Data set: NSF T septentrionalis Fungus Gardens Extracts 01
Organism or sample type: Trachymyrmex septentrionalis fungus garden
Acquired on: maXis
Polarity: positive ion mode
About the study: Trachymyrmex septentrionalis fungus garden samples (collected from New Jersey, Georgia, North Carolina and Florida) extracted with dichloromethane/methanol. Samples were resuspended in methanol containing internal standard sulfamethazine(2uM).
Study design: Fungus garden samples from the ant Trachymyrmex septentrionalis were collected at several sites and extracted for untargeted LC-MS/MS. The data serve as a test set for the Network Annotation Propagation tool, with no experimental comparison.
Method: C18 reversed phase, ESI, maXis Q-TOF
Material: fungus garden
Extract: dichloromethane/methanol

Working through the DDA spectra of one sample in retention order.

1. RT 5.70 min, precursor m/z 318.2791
(219.1746,1.00) = C15H23O+
(220.1838,0.12)
(254.2015,0.12) = C19H26+•
(177.1271,0.11) = C12H17O+
(262.2491,0.08)
(213.1620,0.07)
(245.2247,0.07)
(259.1677,0.06)
(196.9514,0.05)
(200.1506,0.05)
(220.9072,0.05)
(221.1794,0.04)
ID: The ion is C21H36NO+. Confidence 0.92.

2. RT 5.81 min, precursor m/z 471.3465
(201.1630,1.00) = C15H21+
(205.1590,0.80) = C14H21O+
(468.2279,0.60)
(187.1474,0.49) = C14H19+
(469.2288,0.48)
(407.3299,0.31) = C29H43O+
(189.1623,0.27)
(223.1719,0.16)
(203.1813,0.14)
(188.1513,0.13)
(219.1717,0.12)
(199.1475,0.12) = C15H19+
(190.1654,0.11)
(408.3328,0.10)
(202.1701,0.10)
(206.1601,0.10)
(213.1615,0.10)
(435.3277,0.10)
ID: Ion C30H47O4+, likely [M+H]+ of C30H46O4; structure open. Confidence 0.91.

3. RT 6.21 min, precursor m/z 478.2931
(337.2747,1.00) = C21H37O3+
(338.2730,0.32)
(227.0632,0.27)
(205.1647,0.15)
(259.0999,0.15)
(216.0660,0.14) = C12H10NO3+
(294.2127,0.14)
(285.0730,0.13)
(288.2080,0.12)
(228.0636,0.12)
(263.2425,0.12)
(310.1559,0.11)
(185.0966,0.11) = C13H13O+
(285.1969,0.10)
(336.1534,0.10)
(389.0368,0.10)
(231.1474,0.10)
(283.1323,0.09)
ID: Level 3: LPE 18:2 | C23H44NO7P | [M+H]+.

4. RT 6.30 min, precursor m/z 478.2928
(337.2743,1.00) = C21H37O3+
(338.2773,0.25)
(306.2889,0.19)
(189.1291,0.14)
(263.2342,0.12)
(307.2852,0.11)
(238.9933,0.11)
(419.1057,0.09)
(375.8294,0.08)
(446.4039,0.08)
(201.1560,0.08)
(353.1875,0.08)
(198.1349,0.08)
(267.1397,0.08)
(205.1041,0.08)
(461.2242,0.08)
(289.2736,0.08) = C17H37O3+
(313.2038,0.08)
ID: Fragments are those of a lysophosphatidylethanolamine. Mass fits LPE 18:2, C23H44NO7P, as [M+H]+.

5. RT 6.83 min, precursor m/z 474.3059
(211.1323,1.00) = C12H19O3+
(413.1470,0.40)
(229.1432,0.35) = C12H21O4+
(212.1375,0.16)
(285.1026,0.13)
(303.1090,0.11)
(339.1799,0.11)
(248.1164,0.10)
(193.1203,0.09)
(414.1483,0.06)
(221.0804,0.06) = C12H13O4+
(439.2697,0.05) = C24H39O7+
(230.1459,0.04)
(175.1120,0.04)
(357.1891,0.04)
(293.1795,0.04)
(207.0774,0.03)
(421.2508,0.03)
ID: Ion C24H44NO8+, likely [M+NH4]+ of C24H40O8; structure open. Confidence 0.98.

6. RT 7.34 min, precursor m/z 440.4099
(340.3205,1.00) = C21H42NO2+
(283.2624,0.56) = C18H35O2+
(341.3263,0.18)
(440.4069,0.18) = C27H54NO3+ (precursor)
(300.2877,0.14)
(284.2691,0.12)
(342.3307,0.03)
(366.3375,0.02)
ID: Ion C27H54NO3+, likely [M+H]+ of C27H53NO3; structure open. Confidence 0.91.
Possible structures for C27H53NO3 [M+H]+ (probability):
CCCCCCCCCCCCCCCC(=O)OCCN1C(C)(C)CC(O)CC1(C)C (in silico) (0.20)
none of these (0.80)

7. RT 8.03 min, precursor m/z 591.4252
(411.3614,1.00) = C29H47O+
(412.3646,0.27)
(589.4294,0.11)
(413.3704,0.03)
(429.3710,0.02)
ID: Ion C35H59O7+, likely [M+H]+ of C35H58O7; structure open. Confidence 0.95.
Possible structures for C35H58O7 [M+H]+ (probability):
CCC(CCC(C)C1CCC2C3C(=O)C=C4CC(OC5OC(CO)C(O)C(O)C5O)CCC4(C)C3CCC12C)C(C)C (0.47)
none of these (0.53)

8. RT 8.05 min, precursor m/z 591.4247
(411.3633,1.00) = C29H47O+
(412.3656,0.36)
(589.4310,0.15)
(393.3503,0.07) = C29H45+
(334.2148,0.04)
(430.3804,0.03)
(429.3748,0.03)
(413.3667,0.03)
(214.1666,0.03)
(512.3532,0.03)
(442.1705,0.02)
(232.1656,0.02)
(343.1543,0.02)
(430.2396,0.02)
(211.1485,0.02)
(424.2832,0.02)
ID: Ion C35H59O7+, likely [M+H]+ of C35H58O7; structure open. Confidence 0.92.
Possible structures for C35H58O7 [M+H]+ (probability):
CCC(CCC(C)C1CCC2C3C(=O)C=C4CC(OC5OC(CO)C(O)C(O)C5O)CCC4(C)C3CCC12C)C(C)C (0.47)
none of these (0.53)

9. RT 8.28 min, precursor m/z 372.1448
(316.0807,1.00) = C17H18NOS2+
(372.1444,0.58) = C21H26NOS2+ (precursor)
(260.0201,0.40) = C13H10NOS2+
(317.0843,0.12)
(261.0221,0.10)
(191.1425,0.07) = C13H19O+
(192.1429,0.05)
(262.0141,0.05)
(318.0785,0.05)
(324.3723,0.02)
(191.1881,0.02)
ID: Ion C21H26NOS2+, likely [M+H]+ of C21H25NOS2; structure open. Likely class: Benzothiazoles. Confidence 0.93.
Possible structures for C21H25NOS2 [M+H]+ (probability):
CC(C)(C)c1cc(Sc2nc3ccccc3s2)cc(C(C)(C)C)c1O (in silico) (0.19)
CC(C)(C)c1cc(Sc2nc3ccccc3s2)c(O)c(C(C)(C)C)c1 (in silico) (0.04)
none of these (0.77)

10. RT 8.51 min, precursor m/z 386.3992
(368.3893,1.00) = C24H50NO+
(338.3752,0.33)
(350.3781,0.23) = C24H48N+
(326.3112,0.09)
(332.1080,0.09)
(254.0697,0.08)
(384.3162,0.07)
(339.3831,0.07)
(369.3893,0.06)
(257.2248,0.06)
(283.2652,0.06)
(284.1083,0.06)
(310.1234,0.06)
(384.3491,0.06)
(167.9912,0.05)
(324.3655,0.05)
(370.4074,0.04)
(177.1699,0.04)
ID: The ion is C24H52NO2+. Confidence 0.98.

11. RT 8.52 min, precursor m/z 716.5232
(575.5024,1.00) = C37H67O4+
(576.5050,0.45)
(577.5112,0.15)
(263.2360,0.13) = C18H31O+
(239.2354,0.11)
(337.2771,0.06)
(406.3102,0.04)
(306.2767,0.03)
(184.0731,0.03)
(211.1278,0.03)
(697.5130,0.03)
(313.2659,0.03)
(579.5199,0.03)
(221.2262,0.03)
(573.4885,0.03)
(409.3682,0.02)
(545.2495,0.02)
(569.3667,0.02)
ID: [M+H]+ of PE 34:2, C39H74NO8P (rule-based lipid annotation).

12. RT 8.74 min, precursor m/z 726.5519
(274.2527,1.00) = C19H32N+
(275.2389,0.73)
(257.2307,0.42)
(528.4789,0.30) = C35H62NO2+
(272.2571,0.23) = C16H34NO2+
(245.2313,0.22)
(292.2646,0.22) = C19H34NO+
(293.2669,0.14)
(530.4820,0.13) = C39H62+•
(262.2475,0.12)
(184.0730,0.11) = C9H12O4+•
(352.2863,0.11)
(389.3212,0.10) = C29H41+
(724.4077,0.10)
(516.4636,0.10) = C30H62NO5+
(231.2081,0.09)
(336.2834,0.09)
(263.2401,0.08)
ID: The ion is C41H76NO9+. Likely class: Sphingolipids. Confidence 0.96.

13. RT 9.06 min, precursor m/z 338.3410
(256.2637,1.00) = C16H34NO+
(257.2661,0.22)
(338.3431,0.14) = C22H44NO+ (precursor)
(336.3250,0.10)
(199.9624,0.03)
ID: Ion C22H44NO+, likely [M+H]+ of C22H43NO; structure open. Confidence 0.93.
Possible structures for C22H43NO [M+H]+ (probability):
N-cyclohexylhexadecanamide, CCCCCCCCCCCCCCCC(=O)NC1CCCCC1 (0.34)
none of these (0.66)

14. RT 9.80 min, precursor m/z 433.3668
(391.3551,1.00) = C26H47O2+
(415.3578,0.67) = C28H47O2+
(430.4432,0.40)
(431.4542,0.20)
(431.3294,0.18)
(349.3463,0.17) = C24H45O+
(350.3500,0.17)
(335.3318,0.16) = C23H43O+
(377.3397,0.16) = C25H45O2+
(333.3246,0.14)
(233.1528,0.12) = C15H21O2+
(361.3096,0.12) = C24H41O2+
(336.3349,0.11)
(383.2695,0.11)
(175.1436,0.10)
(319.2984,0.10) = C22H39O+
(416.3611,0.09)
(237.1850,0.09) = C15H25O2+
ID: The ion is C28H49O3+. Confidence 0.92.

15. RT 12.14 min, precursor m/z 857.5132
(283.0186,1.00) = C6H13NaO9P+
(575.5030,0.23)
(857.5149,0.12) = C43H79NaO13P+ (precursor)
(576.5032,0.08)
(284.0215,0.07)
(597.4834,0.05)
(598.4885,0.03)
(415.2172,0.02)
ID: Ion C43H79NaO13P+, likely [M+Na]+ of C43H79O13P; structure open. Likely class: Glycerophospholipids. Confidence 0.99.
